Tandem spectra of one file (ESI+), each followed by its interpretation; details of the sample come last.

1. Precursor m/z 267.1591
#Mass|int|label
249.1485|999|C15H21O3+ loss of H2O
221.1536|863|C14H21O2+ loss of CH2O2
231.1379|594|C15H19O2+ loss of 2 H2O
123.0804|578|
111.0440|531|C6H7O2+
267.1590|503|C15H23O4+ precursor
203.1430|476|C14H19O+ loss of CH2O2 + H2O
185.1325|421|C14H17+ loss of CH6O4
121.1011|414|
202.0777|388|
133.1012|386|C10H13+
169.0860|358|C9H13O3+ loss of C6H10O
95.0855|354|C7H11+
109.0648|352|C7H9O+
107.0855|351|C8H11+
119.0855|333|C9H11+
171.1169|320|C13H15+ loss of C2H8O4
189.1274|308|C13H17O+ loss of C2H6O3
109.1012|298|C8H13+
161.1325|296|C12H17+
81.0699|291|C6H9+
209.1172|281|C12H17O3+ loss of C3H6O
Best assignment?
Ion formula C15H23O4+; adduct and structure open. Observed at 8.3 min.
Chance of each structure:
- Dihydroartemisinin, CC1CCC2C(C)C(O)OC3OC4(C)CCC1C32OO4 as [M+H-H2O]+ 10%
- CC1=COC2OC3(C)CCC4C(C)CCC1C24OO3 as [M+H]+ 6%
- Deoxyartemisinin, CC1CCC2C(C)C(=O)OC3OC4(C)CCC1C32O4 as [M+H]+ 5%
- none of these 79%

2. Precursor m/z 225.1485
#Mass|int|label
193.1223|999|C12H17O2+ loss of CH4O
225.1485|842|C13H21O3+ precursor
165.1274|662|C11H17O+ loss of C2H4O2
151.1117|656|C10H15O+ loss of C3H6O2
147.1168|449|C11H15+ loss of C2H6O3
179.1430|402|C12H19O+ loss of CH2O2
175.1117|388|C12H15O+ loss of CH6O2
207.1380|330|C13H19O2+ loss of H2O
71.0491|289|C4H7O+
123.0804|287|
127.0753|282|C7H11O2+ loss of C6H10O
133.1011|273|C10H13+ loss of C3H8O3
109.0648|251|C7H9O+
81.0699|200|C6H9+
119.0855|198|C9H11+
93.0699|182|C7H9+
161.1324|176|C12H17+ loss of CH2O2 + H2O
137.0961|174|C9H13O+ loss of C4H8O2
95.0855|170|C7H11+
165.0910|165|C10H13O2+ loss of C3H8O
202.0777|161|
105.0698|141|C8H9+
Best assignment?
Ion formula C13H21O3+; adduct and structure open. Observed at 8.3 min.

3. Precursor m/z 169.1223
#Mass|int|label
123.1168|999|C9H15+ loss of CH2O2
81.0699|979|C6H9+ loss of C4H8O2
109.0648|856|C7H9O+ loss of C3H8O
123.0804|367|
67.0542|312|C5H7+
169.1223|192|C10H17O2+ precursor
111.0440|148|C6H7O2+ loss of C4H10
151.1118|125|C10H15O+ loss of H2O
43.0178|118|C2H3O+
109.1012|103|C8H13+ loss of C2H4O2
127.0753|92|C7H11O2+ loss of C3H6
95.0855|83|C7H11+ loss of C3H6O2
57.0335|65|C3H5O+
133.1011|61|C10H13+ loss of 2 H2O
141.0910|49|C8H13O2+ loss of C2H4
99.0804|47|C6H11O+ loss of C4H6O
83.0855|39|
93.0698|38|
113.0597|37|
71.0491|36|
95.0491|35|
69.0699|34|
Annotation?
Ion formula C10H17O2+; adduct and structure open. Observed at 8.3 min.

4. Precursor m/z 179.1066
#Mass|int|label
179.1066|999|C11H15O2+ precursor
151.1117|686|C10H15O+ loss of CO
137.0961|584|C9H13O+ loss of C2H2O
161.0961|289|C11H13O+ loss of H2O
119.0855|235|C9H11+ loss of C2H4O2
133.1011|197|C10H13+ loss of CH2O2
93.0699|170|C7H9+ loss of C4H6O2
109.0647|163|C7H9O+ loss of C4H6O
121.1011|139|
95.0855|127|C7H11+ loss of C4H4O2
71.0491|123|C4H7O+
105.0698|115|C8H9+ loss of C3H6O2
43.0179|114|C2H3O+
161.1325|110|
109.1011|93|C8H13+ loss of C3H2O2
81.0699|91|C6H9+ loss of C5H6O2
91.0542|79|C7H7+ loss of C4H8O2
107.0854|72|C8H11+ loss of C3H4O2
123.0804|68|
136.0883|59|
137.0597|58|C8H9O2+ loss of C3H6
121.0647|53|C8H9O+ loss of C3H6O
What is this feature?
Ion formula C11H15O2+; adduct and structure open. Observed at 8.3 min.

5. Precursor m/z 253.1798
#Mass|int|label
235.1691|999|C15H23O2+ loss of H2O
193.1222|432|C12H17O2+ loss of C3H8O
217.1586|345|C15H21O+ loss of 2 H2O
137.0960|345|C9H13O+
125.0960|344|C8H13O+
109.1011|338|C8H13+
107.0855|311|C8H11+
175.1481|303|C13H19+ loss of C2H6O3
95.0855|300|C7H11+
123.0804|290|
253.1797|284|C15H25O3+ precursor
119.0854|271|C9H11+
121.1011|264|
177.1273|261|C12H17O+ loss of C3H8O2
133.1011|255|C10H13+
193.1586|246|C13H21O+ loss of C2H4O2
207.1742|241|C14H23O+ loss of CH2O2
83.0855|224|C6H11+
189.1637|204|C14H21+ loss of CH2O2 + H2O
149.1324|200|C11H17+
111.0804|190|
69.0699|175|C5H9+
Best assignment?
Level 3: related to the [M+H]+ ion of parthenolide, C=C1C(=O)OC2C1CCC(C)=CCCC1(C)OC21, with +H4 (+4.0313 Da). 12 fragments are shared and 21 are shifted. So [M+H]+ of C15H24O3. Treat the relationship as a lead only. Observed at 8.3 min.

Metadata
Source given for the study: environmental samples
Preparation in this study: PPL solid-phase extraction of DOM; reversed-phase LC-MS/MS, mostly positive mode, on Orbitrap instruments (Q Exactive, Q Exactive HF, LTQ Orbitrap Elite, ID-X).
Method: laboratory 19
Extract: PPL solid-phase extraction
Material: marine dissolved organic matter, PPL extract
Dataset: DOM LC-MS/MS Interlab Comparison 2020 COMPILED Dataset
